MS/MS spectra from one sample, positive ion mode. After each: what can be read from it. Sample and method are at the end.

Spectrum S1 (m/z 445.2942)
strong (>30%): 81.0701 [C6H9+] 95.0857 [C7H11+] 107.0855 [C8H11+] 109.1014 [C8H13+] 133.1013 [C10H13+] 157.1014 [C12H13+] 159.1173 [C12H15+] 173.0967 [C12H13O+] 409.2674 427.2799
Result: Ion formula C27H41O5+; adduct and structure open. It comes off at 4.4 min.

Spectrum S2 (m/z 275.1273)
strong (>30%): 275.1276 [C16H19O4+ precursor]
medium (5-30%): 95.0855 [C7H11+] 121.1012 [C9H13+] 133.0648 [C9H9O+] 151.0754 [C9H11O2+] 162.0676 [C10H10O2+•] 179.0703 [C10H11O3+ (C6H8O lost)]
weak (<5%): 107.0856 [C8H11+] 161.0598 [C10H9O2+] 257.1169 [C16H17O3+ (H2O lost)]
Result: Ion formula C16H19O4+; adduct and structure open. It comes off at 4.4 min.

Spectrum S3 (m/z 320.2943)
strong (>30%): 91.0543 [C7H7+] 320.2946 [C21H38NO+ precursor]
medium (5-30%): 58.0656 [C3H8N+] 228.2322 [C14H30NO+ (C7H8 lost)]
weak (<5%): 92.0576 229.2359
Result: C21H38NO+; most likely C21H38NO as [M]+. No structure assigned. Class: Benzene and substituted derivatives. It comes off at 4.4 min.
Structure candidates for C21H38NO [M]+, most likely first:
- 0.48 benzyl-(12-hydroxydodecyl)-dimethylazanium, C[N+](C)(CCCCCCCCCCCCO)Cc1ccccc1
- 0.12 benzyl-(2-hydroxydodecyl)-dimethylazanium, CCCCCCCCCCC(O)C[N+](C)(C)Cc1ccccc1
- 0.10 benzyl-(11-hydroxydodecyl)-dimethylazanium, CC(O)CCCCCCCCCC[N+](C)(C)Cc1ccccc1
- 0.30 none of these

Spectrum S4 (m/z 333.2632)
strong (>30%): 67.0545 [C5H7+] 81.0700 [C6H9+] 95.0854 [C7H11+] 107.0854 [C8H11+] 109.1014 [C8H13+] 121.1011 [C9H13+] 123.1168 [C9H15+] 279.2314 [C18H31O2+ (3 H2O lost)]
medium (5-30%): 93.0697 [C7H9+] 287.1996
Result: C18H37O5+; most likely C18H36O5 as [M+H]+. No structure assigned. Class: Fatty Acyls. It comes off at 4.5 min.

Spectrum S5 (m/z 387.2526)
strong (>30%): 157.1013 [C12H13+] 287.1999 [C19H27O2+] 351.2319 [C24H31O2+ (2 H2O lost)] 369.2423 [C24H33O3+ (H2O lost)] 387.2529 [C24H35O4+ precursor]
medium (5-30%): 95.0855 [C7H11+] 133.1011 [C10H13+] 175.1116 [C12H15O+] 333.2206 [C24H29O+ (3 H2O lost)] 370.2465
Result: Ion formula C24H35O4+; adduct and structure open. Class: Steroids and steroid derivatives. It comes off at 4.5 min.

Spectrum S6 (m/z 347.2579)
strong (>30%): 121.1011 [C9H13+] 147.1169 [C11H15+] 149.1328 [C11H17+] 161.1326 [C12H17+] 253.1950 [C19H25+ (C3H10O3 lost)] 255.2105 [C19H27+ (C3H8O3 lost)] 311.2359 [C22H31O+ (2 H2O lost)] 329.2474 [C22H33O2+ (H2O lost)]
medium (5-30%): 175.1483 [C13H19+] 271.2052 [C19H27O+ (C3H8O2 lost)]
Result: Ion formula C22H35O3+; adduct and structure open. Class: Steroids and steroid derivatives. It comes off at 4.5 min.
Structure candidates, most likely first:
- 0.13 CC1C(=O)OC2CC3C4CCC5CC(O)CCC5(C)C4CCC3(C)C21 as [M+H]+
- 0.06 Dinordeoxycholic acid, CC(C(=O)O)C1CCC2C3CCC4CC(O)CCC4(C)C3CC(O)C12C as [M+H-H2O]+
- 0.04 Bis-nor-chenodeoxycholic-acid, CC(C(=O)O)C1CCC2C3C(O)CC4CC(O)CCC4(C)C3CCC12C as [M+H-H2O]+
- 0.77 none of these

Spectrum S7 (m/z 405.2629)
strong (>30%): 173.0963 [C12H13O+] 175.1117 [C12H15O+] 341.2481 [C23H33O2+ (CH2O2 + H2O lost)] 351.2332 [C24H31O2+ (3 H2O lost)] 369.2422 [C24H33O3+ (2 H2O lost)] 387.2530 [C24H35O4+ (H2O lost)]
medium (5-30%): 95.0856 [C7H11+] 133.1010 [C10H13+] 145.1013 [C11H13+] 159.1170 [C12H15+]
Result: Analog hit: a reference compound | CC(CCC(=O)O)C1CCC2C3C(=O)C(O)C4CC(O)CCC4(C)C3CCC12C | [M+H]+ | delta -2.0157 | -H2. So [M+H]+ of C24H36O5. Treat the relationship as a lead only. It comes off at 4.6 min.

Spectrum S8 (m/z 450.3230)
strong (>30%): 81.0701 [C6H9+] 95.0856 [C7H11+] 107.0854 [C8H11+] 109.1010 [C8H13+] 119.0856 [C9H11+] 147.1165 [C11H15+] 159.1171 [C12H15+] 161.1324 [C12H17+] 413.3058 414.3008 [C26H40NO3+ (2 H2O lost)]
Result: Formula C26H43NO5, ion [M+H]+. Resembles Glycoursodeoxycholic acid (CC(CCC(=O)NCC(=O)O)C1CCC2C3C(O)CC4CC(O)CCC4(C)C3CCC12C) but not peak for peak; possibly an isomer. The spectrum does not separate it from glycodeoxycholic acid (CC(CCC(=O)NCC(=O)O)C1CCC2C3CCC4CC(O)CCC4(C)C3CC(O)C12C). Compound class: Lipids and lipid-like molecules / Steroids and steroid derivatives. It comes off at 4.6 min.

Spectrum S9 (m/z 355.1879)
strong (>30%): 337.1774 [C20H26NaO3+ (H2O lost)] 355.1878 [C20H28NaO4+ precursor]
medium (5-30%): 81.0701 [C6H9+] 105.0699 [C8H9+] 107.0856 [C8H11+] 133.1012 [C10H13+] 135.1167 [C10H15+] 145.1011 [C11H13+] 159.1169 [C12H15+] 337.2510
Result: C20H28NaO4+; most likely C20H28O4 as [M+Na]+. No structure assigned. It comes off at 4.6 min.

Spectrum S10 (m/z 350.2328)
strong (>30%): 251.1792 [C19H23+ (CH9NO4 lost)] 269.1896 [C19H25O+ (CH7NO3 lost)] 315.1954 [C20H27O3+ (H2O + NH3 lost)] 331.2546
medium (5-30%): 81.0701 [C6H9+] 162.1359 257.2180 270.1925 297.1844 [C20H25O2+ (2 H2O + NH3 lost)] 316.1993
Result: C20H32NO4+; most likely C20H28O4 as [M+NH4]+. No structure assigned. It comes off at 4.6 min.

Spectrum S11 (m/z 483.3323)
strong (>30%): 411.2895 [C27H39O3+ (H8O4 lost)] 429.2993 [C27H41O4+ (3 H2O lost)]
medium (5-30%): 75.0266 81.0701 [C6H9+] 95.0855 [C7H11+] 147.1169 [C11H15+] 159.1170 [C12H15+] 428.2978 430.3028 447.3114 [C27H43O5+ (2 H2O lost)]
Result: C27H47O7+; most likely C27H46O7 as [M+H]+. No structure assigned. Class: Steroids and steroid derivatives. It comes off at 4.7 min.

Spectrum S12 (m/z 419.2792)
strong (>30%): 95.0858 [C7H11+] 107.0861 [C8H11+] 133.1019 [C10H13+] 145.1015 [C11H13+] 365.2478 [C25H33O2+ (3 H2O lost)] 383.2589 [C25H35O3+ (2 H2O lost)] 401.2682 [C25H37O4+ (H2O lost)] 419.2819 [C25H39O5+ precursor]
medium (5-30%): 109.1017 [C8H13+] 171.1174 [C13H15+]
Result: Level 3: related to the [M+H-H2O]+ ion of cholic acid, CC(CCC(=O)O)C1CCC2C3C(O)CC4CC(O)CCC4(C)C3CC(O)C12C, with +CO (+27.9949 Da). That gives C25H39O5+. The scaffold is a hypothesis. It comes off at 4.7 min.

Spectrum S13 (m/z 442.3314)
strong (>30%): 442.3312 [C28H44NO3+ precursor]
medium (5-30%): 81.0701 [C6H9+] 107.0857 [C8H11+] 109.1012 [C8H13+] 111.0805 [C7H11O+] 145.1011 [C11H13+] 159.1166 [C12H15+] 171.1172 [C13H15+] 185.1318 [C14H17+] 425.3028
Result: Ion formula C28H44NO3+; adduct and structure open. It comes off at 4.7 min.

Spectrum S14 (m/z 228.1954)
strong (>30%): 67.0545 [C5H7+] 83.0856 [C6H11+] 95.0854 [C7H11+] 109.1011 [C8H13+] 175.1481 [C13H19+ (2 H2O + NH3 lost)] 193.1585 [C13H21O+ (H2O + NH3 lost)]
medium (5-30%): 69.0701 [C5H9+] 81.0699 [C6H9+] 97.1011 [C7H13+] 163.9398
Result: Ion formula C13H26NO2+; adduct and structure open. It comes off at 4.7 min.

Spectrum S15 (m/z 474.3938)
strong (>30%): 474.3941 [C30H52NO3+ precursor]
medium (5-30%): 81.0700 [C6H9+] 95.0855 [C7H11+] 109.1011 [C8H13+] 121.1011 [C9H13+] 123.1167 [C9H15+] 133.1012 [C10H13+] 135.0804 [C9H11O+] 135.1167 [C10H15+] 456.3837 [C30H50NO2+ (H2O lost)]
Result: Ion formula C30H52NO3+; adduct and structure open. It comes off at 4.8 min.

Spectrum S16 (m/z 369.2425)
strong (>30%): 369.2425 [C24H33O3+ precursor]
medium (5-30%): 81.0699 [C6H9+] 93.0698 [C7H9+] 95.0854 [C7H11+] 121.0648 [C8H9O+] 121.1012 [C9H13+] 157.1009 [C12H13+] 173.0966 [C12H13O+] 175.1117 [C12H15O+] 351.2317 [C24H31O2+ (H2O lost)]
Result: Ion formula C24H33O3+; adduct and structure open. Class: Steroids and steroid derivatives. It comes off at 4.8 min.

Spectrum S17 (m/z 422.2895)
strong (>30%): 341.2481 [C23H33O2+ (CH7NO3 lost)] 369.2433 [C24H33O3+ (2 H2O + NH3 lost)] 387.2537 [C24H35O4+ (H2O + NH3 lost)] 405.2642 [C24H37O5+ (NH3 lost)]
medium (5-30%): 93.0698 [C7H9+] 95.0855 [C7H11+] 105.0698 [C8H9+] 107.0855 [C8H11+] 323.2361 [C23H31O+ (CH9NO4 lost)] 351.2328 [C24H31O2+ (H9NO3 lost)]
Result: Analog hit: Dehydrocholic acid | CC(CCC(=O)O)C1CCC2C3C(=O)CC4CC(=O)CCC4(C)C3CC(=O)C12C | [M+NH4]+ | delta +2.0157 | +H2. Ion C24H40NO5+, neutral C24H36O5. Treat the relationship as a lead only. It comes off at 4.8 min.

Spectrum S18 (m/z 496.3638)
strong (>30%): 149.0960 [C10H13O+] 333.1497 407.2943 [C28H39O2+ (H11NO4 lost)] 425.3062 [C28H41O3+ (H9NO3 lost)] 443.3168 [C28H43O4+ (2 H2O + NH3 lost)]
medium (5-30%): 81.0702 [C6H9+] 95.0857 [C7H11+] 121.1013 [C9H13+] 189.1276 [C13H17O+] 351.1598
Result: C28H50NO6+; most likely C28H46O6 as [M+NH4]+. No structure assigned. Class: Steroids and steroid derivatives. It comes off at 4.9 min.

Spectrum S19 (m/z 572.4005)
strong (>30%): 59.0496 [C3H7O+] 131.0703 [C6H11O3+]
medium (5-30%): 103.0752 [C5H11O2+] 117.0911 [C6H13O2+] 140.0683
weak (<5%): 62.0004 83.0854 262.1868 495.3706
Result: C27H58NO11+; most likely C27H54O11 as [M+NH4]+. No structure assigned. It comes off at 4.9 min.
Structure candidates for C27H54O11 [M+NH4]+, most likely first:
- 0.10 CC(O)COC(C)COC(C)COC(C)COC(C)COC(C)COC(C)COC(C)COC(C)C(=O)O (in silico)
- 0.08 CC(O)COC(C)COC(C)COC(C)C(=O)OC(C)COC(C)COC(C)COC(C)COC(C)CO
- 0.07 CC(O)COC(C)COC(C)COC(C)COC(C)COC(C)COC(C)COC(C)COCCC(=O)O
- 0.75 none of these

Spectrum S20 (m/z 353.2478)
strong (>30%): 157.1013 [C12H13+] 159.1169 [C12H15+] 211.1481 [C16H19+] 353.2486 [C24H33O2+ precursor]
medium (5-30%): 81.0700 [C6H9+] 185.1328 [C14H17+] 197.1320 [C15H17+] 199.1484 [C15H19+] 239.1799 [C18H23+] 335.2361 [C24H31O+ (H2O lost)]
Result: Ion formula C24H33O2+; adduct and structure open. Class: Steroids and steroid derivatives. It comes off at 4.9 min.

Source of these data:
Sample origin: Rattus norvegicus
Instrument: maXis
Preparation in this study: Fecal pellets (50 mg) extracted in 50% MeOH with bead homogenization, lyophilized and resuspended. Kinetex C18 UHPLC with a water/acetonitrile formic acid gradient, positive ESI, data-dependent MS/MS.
Sample metadata: method: C18 reverse-phase LC-MS/MS, positive polarity; material: feces
Dataset: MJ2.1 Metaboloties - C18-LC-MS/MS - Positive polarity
Tags: MJ2.1 metabolites
